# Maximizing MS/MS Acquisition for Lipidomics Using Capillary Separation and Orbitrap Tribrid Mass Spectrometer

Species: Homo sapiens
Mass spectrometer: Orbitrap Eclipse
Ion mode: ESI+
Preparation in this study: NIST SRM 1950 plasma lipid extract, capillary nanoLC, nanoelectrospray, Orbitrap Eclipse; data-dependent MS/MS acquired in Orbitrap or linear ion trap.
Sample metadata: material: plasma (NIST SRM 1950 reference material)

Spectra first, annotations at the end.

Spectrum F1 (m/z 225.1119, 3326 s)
55.018 100 C3H3O+
57.070 6 C4H9+
68.997 3
79.054 12 C6H7+
81.069 40 C6H9+
99.080 3
105.033 40 C7H5O+
147.043 4 C9H7O2+ (loss of C3H10O2)
Spectrum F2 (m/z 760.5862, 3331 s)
86.096 5 C5H12N+
184.073 100 C5H15NO4P+
185.076 22
186.079 9
393.195 3
555.855 3
Spectrum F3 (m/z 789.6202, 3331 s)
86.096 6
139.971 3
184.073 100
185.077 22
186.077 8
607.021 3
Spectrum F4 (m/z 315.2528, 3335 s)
55.018 22 C3H3O+
57.070 28 C4H9+
69.070 18 C5H9+
71.085 30
81.070 32 C6H9+
91.054 28 C7H7+
92.057 19
93.070 10 C7H9+
95.085 11 C7H11+
97.065 10 C6H9O+
97.101 14 C7H13+
111.117 11 C8H15+
121.101 57 C9H13+
139.111 100 C9H15O+
149.059 12
185.116 36 C10H17O3+
203.127 38 C10H19O4+
226.116 14
Spectrum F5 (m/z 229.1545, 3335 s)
55.054 13 C4H7+
69.070 21 C5H9+
73.065 4
83.085 4
88.075 10 C4H10NO+
95.086 4
100.075 100 C5H10NO+
108.044 5 C6H6NO+
114.091 14 C6H12NO+
115.075 7 C6H11O2+
123.080 3
151.038 6
175.124 3
229.157 8 C11H21N2O3+ precursor

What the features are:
F1 (225.1119): Likely formula C12H16O4 ([M+H]+, ion C12H17O4+).
Structure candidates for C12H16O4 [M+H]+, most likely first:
  (2-prop-2-enoyloxycyclohexyl) prop-2-enoate, C=CC(=O)OC1CCCCC1OC(=O)C=C (0.10)
  (4-prop-2-enoyloxycyclohexyl) prop-2-enoate, C=CC(=O)OC1CCC(OC(=O)C=C)CC1 (0.08)
  (3-prop-2-enoyloxycyclohexyl) prop-2-enoate, C=CC(=O)OC1CCCC(OC(=O)C=C)C1 (0.03)
  not listed (0.79)
F2 (760.5862): Fragments are those of a phosphatidylcholine. Mass fits PC 34:1, C42H82NO8P, as [M+H]+.
F3 (789.6202): No annotation.
F4 (315.2528): [M+H]+ of C18H34O4. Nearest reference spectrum Dibutyl sebacate, C(C)CCOC(=O)CCCCCCCCC(=O)OCCCC; the fit is partial, so an isomer is as likely. Belongs to Lipids and lipid-like molecules / Fatty Acyls.
F5 (229.1545): Ion formula probably C11H21N2O3+.
